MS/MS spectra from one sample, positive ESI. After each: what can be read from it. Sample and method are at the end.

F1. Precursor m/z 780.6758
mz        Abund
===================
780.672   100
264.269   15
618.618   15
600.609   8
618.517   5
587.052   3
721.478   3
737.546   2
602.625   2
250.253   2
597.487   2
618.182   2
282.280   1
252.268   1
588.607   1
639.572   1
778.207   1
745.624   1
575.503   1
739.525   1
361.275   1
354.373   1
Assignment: Likely formula C47H91NO8 ([M+H-H2O]+, ion C47H90NO7+). RT = 488 s.
Annotated peaks: 780.672 C47H90NO7+ precursor | 618.618 C41H80NO2+ | 602.625 C41H80NO+ | 600.609 C41H78NO+ | 588.607 C40H78NO+ | 575.503 C37H67O4+ | 282.280 C18H36NO+ | 264.269 C18H34N+ | 252.268 C17H34N+ | 250.253 C17H32N+

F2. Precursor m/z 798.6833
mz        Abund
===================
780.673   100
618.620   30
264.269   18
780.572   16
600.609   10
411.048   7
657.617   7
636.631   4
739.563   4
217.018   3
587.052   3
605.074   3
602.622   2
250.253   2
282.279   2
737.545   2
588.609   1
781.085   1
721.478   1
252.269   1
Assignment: Likely formula C47H91NO8 ([M+H]+, ion C47H92NO8+). Class: Sphingolipids. RT = 489 s.
Annotated peaks: 780.673 C47H90NO7+ | 657.617 C44H81O3+ | 636.631 C41H82NO3+ | 618.620 C41H80NO2+ | 600.609 C41H78NO+ | 264.269 C18H34N+

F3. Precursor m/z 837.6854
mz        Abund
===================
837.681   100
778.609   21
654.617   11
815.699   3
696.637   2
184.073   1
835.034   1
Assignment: [M+Na]+ of SM 42:1;O2, C47H95N2O6P. RT = 497 s.
Annotated peaks: 837.681 C47H95N2NaO6P+ precursor | 778.609 C44H86NNaO6P+ | 654.617 C42H81NNaO2+

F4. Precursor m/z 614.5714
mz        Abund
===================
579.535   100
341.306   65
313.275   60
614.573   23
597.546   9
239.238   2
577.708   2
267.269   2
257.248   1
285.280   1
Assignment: Level 3: DG 16:0_18:0 | C37H72O5 | [M+NH4]+. RT = 500 s.
Annotated peaks: 614.573 C37H76NO5+ precursor | 597.546 C37H73O5+ | 579.535 C37H71O4+ | 341.306 C21H41O3+ | 313.275 C19H37O3+

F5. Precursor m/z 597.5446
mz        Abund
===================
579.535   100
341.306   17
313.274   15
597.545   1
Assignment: Likely formula C37H72O5 ([M+H]+, ion C37H73O5+). Class: Glycerolipids. RT = 500 s.
Annotated peaks: 597.545 C37H73O5+ precursor | 579.535 C37H71O4+ | 341.306 C21H41O3+ | 313.274 C19H37O3+

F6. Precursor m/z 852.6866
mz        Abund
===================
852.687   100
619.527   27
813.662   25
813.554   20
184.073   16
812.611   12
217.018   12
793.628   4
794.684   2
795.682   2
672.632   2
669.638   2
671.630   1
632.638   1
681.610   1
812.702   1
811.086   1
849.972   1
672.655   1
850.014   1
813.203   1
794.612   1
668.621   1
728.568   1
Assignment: Level 3: PC O-42:4 | C50H94NO7P | [M+H]+. RT = 505 s.
Annotated peaks: 852.687 C50H95NO7P+ precursor | 794.684 C48H93NO5P+ | 672.632 C44H82NO3+ | 632.638 C42H82NO2+ | 619.527 C39H72O3P+ | 184.073 C9H12O4+•

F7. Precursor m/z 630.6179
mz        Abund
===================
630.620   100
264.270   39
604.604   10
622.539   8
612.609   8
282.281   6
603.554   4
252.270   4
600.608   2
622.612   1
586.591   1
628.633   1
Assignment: Composition C42H80NO2+; not identified further. Class: Sphingolipids. RT = 506 s.
Annotated peaks: 630.620 C42H80NO2+ precursor | 612.609 C42H78NO+ | 604.604 C40H78NO2+ | 600.608 C41H78NO+ | 282.281 C18H36NO+ | 264.270 C18H34N+ | 252.270 C17H34N+

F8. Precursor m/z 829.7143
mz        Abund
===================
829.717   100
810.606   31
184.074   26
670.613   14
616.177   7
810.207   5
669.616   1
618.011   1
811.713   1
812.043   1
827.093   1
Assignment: Lipid: SM 43:1;O2 (C48H97N2O6P, [M+H]+). RT = 507 s.
Annotated peaks: 829.717 C48H98N2O6P+ precursor | 184.074 C5H15NO4P+

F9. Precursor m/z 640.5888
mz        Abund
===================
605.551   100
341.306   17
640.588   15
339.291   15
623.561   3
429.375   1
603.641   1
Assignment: Likely formula C39H74O5 ([M+NH4]+, ion C39H78NO5+). Class: Glycerolipids. RT = 508 s.
Annotated peaks: 640.588 C39H78NO5+ precursor | 605.551 C39H73O4+ | 341.306 C21H41O3+ | 339.291 C21H39O3+

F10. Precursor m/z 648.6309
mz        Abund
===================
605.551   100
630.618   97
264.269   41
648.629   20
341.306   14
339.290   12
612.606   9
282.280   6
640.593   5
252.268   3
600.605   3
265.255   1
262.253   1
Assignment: Lipid: Cer 18:1;O2/24:1 (C42H81NO3, [M+H]+). RT = 508 s.
Annotated peaks: 648.629 C42H82NO3+ precursor | 630.618 C42H80NO2+ | 341.306 C21H41O3+ | 339.290 C21H39O3+ | 282.280 C18H36NO+ | 264.269 C18H34N+

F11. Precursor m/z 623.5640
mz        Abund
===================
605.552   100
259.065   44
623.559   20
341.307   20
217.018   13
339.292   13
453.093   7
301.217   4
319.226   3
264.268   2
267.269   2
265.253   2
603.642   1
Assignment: Likely formula C39H74O5 ([M+H]+, ion C39H75O5+). Class: Glycerolipids. RT = 510 s.
Annotated peaks: 623.559 C39H75O5+ precursor | 605.552 C39H73O4+ | 341.307 C21H41O3+ | 339.292 C21H39O3+ | 301.217 C20H29O2+

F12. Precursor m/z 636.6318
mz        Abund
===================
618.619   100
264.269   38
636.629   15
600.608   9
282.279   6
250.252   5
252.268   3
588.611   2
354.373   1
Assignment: Lipid: Cer 18:1;O2/23:0 (C41H81NO3, [M+H]+). RT = 520 s.
Annotated peaks: 636.629 C41H82NO3+ precursor | 618.619 C41H80NO2+ | 600.608 C41H78NO+ | 282.279 C18H36NO+ | 264.269 C18H34N+ | 250.252 C17H32N+

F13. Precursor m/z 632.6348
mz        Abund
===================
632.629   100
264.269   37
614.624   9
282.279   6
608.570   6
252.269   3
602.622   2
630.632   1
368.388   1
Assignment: Head-group and chain ions give ceramide: Cer 18:1;O2/24:0, C42H83NO3, [M+H-H2O]+. Double-bond positions are not determined. RT = 531 s.
Annotated peaks: 632.629 C42H82NO2+ precursor | 614.624 C42H80NO+ | 282.279 C18H36NO+ | 264.269 C18H34N+ | 252.269 C17H34N+

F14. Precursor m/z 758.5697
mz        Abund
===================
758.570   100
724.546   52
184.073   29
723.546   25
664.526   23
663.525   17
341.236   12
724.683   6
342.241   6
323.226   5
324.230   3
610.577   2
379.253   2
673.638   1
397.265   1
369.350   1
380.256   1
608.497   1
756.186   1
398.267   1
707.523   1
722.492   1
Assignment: PC 34:2, C42H80NO8P, [M+H]+; phosphatidylcholine by its class-specific fragments. RT = 531 s.
Annotated peaks: 758.570 C42H81NO8P+ precursor | 724.546 C42H77O7P+• | 341.236 C22H31NO2+• | 324.230 C15H35NO4P+ | 184.073 C5H15NO4P+

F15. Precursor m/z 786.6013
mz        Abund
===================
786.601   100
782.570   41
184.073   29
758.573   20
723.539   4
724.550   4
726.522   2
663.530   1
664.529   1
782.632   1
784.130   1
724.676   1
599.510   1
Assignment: Fragments are those of a phosphatidylcholine. Mass fits PC 36:2, C44H84NO8P, as [M+H]+. Only the total of carbons and double bonds is known. RT = 532 s.
Annotated peaks: 786.601 C44H85NO8P+ precursor | 758.573 C42H81NO8P+ | 184.073 C5H15NO4P+

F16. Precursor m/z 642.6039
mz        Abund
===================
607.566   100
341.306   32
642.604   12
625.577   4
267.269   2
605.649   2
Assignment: Fragments are those of a diacylglycerol. Mass fits DG 18:0_18:0, C39H76O5, as [M+NH4]+. RT = 536 s.
Annotated peaks: 642.604 C39H80NO5+ precursor | 625.577 C39H77O5+ | 607.566 C39H75O4+ | 341.306 C21H41O3+

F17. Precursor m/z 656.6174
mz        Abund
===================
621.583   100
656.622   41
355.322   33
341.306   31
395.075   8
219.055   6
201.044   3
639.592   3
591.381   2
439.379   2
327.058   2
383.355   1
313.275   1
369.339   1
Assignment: Level 3: DG 18:0_19:0 | C40H78O5 | [M+NH4]+. RT = 539 s.
Annotated peaks: 656.622 C40H82NO5+ precursor | 621.583 C40H77O4+ | 355.322 C22H43O3+ | 341.306 C21H41O3+

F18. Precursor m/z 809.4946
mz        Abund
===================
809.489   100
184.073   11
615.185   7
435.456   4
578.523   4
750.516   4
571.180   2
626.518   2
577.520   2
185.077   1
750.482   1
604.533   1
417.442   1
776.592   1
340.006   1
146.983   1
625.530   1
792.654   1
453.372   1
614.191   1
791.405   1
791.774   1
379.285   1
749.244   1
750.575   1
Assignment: No confident match or formula. RT = 568 s

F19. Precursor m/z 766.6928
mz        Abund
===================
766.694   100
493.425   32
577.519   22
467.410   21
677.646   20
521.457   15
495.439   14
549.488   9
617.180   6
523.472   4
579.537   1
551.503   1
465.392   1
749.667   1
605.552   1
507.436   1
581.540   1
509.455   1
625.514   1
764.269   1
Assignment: [M+NH4]+ of TG 44:1, C47H88O6 (rule-based lipid annotation). RT = 587 s.
Annotated peaks: 766.694 C47H92NO6+ precursor | 677.646 C44H85O4+ | 579.537 C37H71O4+ | 577.519 C37H69O4+ | 549.488 C35H65O4+ | 523.472 C33H63O4+ | 521.457 C33H61O4+ | 493.425 C31H57O4+ | 467.410 C29H55O4+

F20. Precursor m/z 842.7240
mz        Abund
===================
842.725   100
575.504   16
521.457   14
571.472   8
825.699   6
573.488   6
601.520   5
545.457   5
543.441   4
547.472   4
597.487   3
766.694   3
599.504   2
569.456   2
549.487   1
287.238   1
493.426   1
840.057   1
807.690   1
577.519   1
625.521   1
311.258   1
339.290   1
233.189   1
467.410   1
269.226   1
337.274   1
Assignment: Composition C53H96NO6+; not identified further. Class: Glycerolipids. RT = 587 s.
Annotated peaks: 842.725 C53H96NO6+ precursor | 825.699 C53H93O6+ | 807.690 C53H91O5+ | 766.694 C47H92NO6+ | 625.521 C41H69O4+ | 601.520 C39H69O4+ | 599.504 C39H67O4+ | 597.487 C39H65O4+ | 577.519 C37H69O4+ | 575.504 C37H67O4+ | 573.488 C37H65O4+ | 571.472 C37H63O4+ | 569.456 C37H61O4+ | 547.472 C35H63O4+ | 545.457 C35H61O4+ | 543.441 C35H59O4+ | 521.457 C33H61O4+ | 493.426 C31H57O4+ | 339.290 C21H39O3+ | 311.258 C19H35O3+ | 287.238 C20H31O+

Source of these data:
Organism: Mus musculus
Method: QTOF positive mode
Treatment: control diet (maternal)
Time: 10.4 months of age
Material: plasma
Project: Metabolomics Workbench ST000779 - GNPS - Lipidomics pilot project for mice exposure to bisphenol A and high fat diets
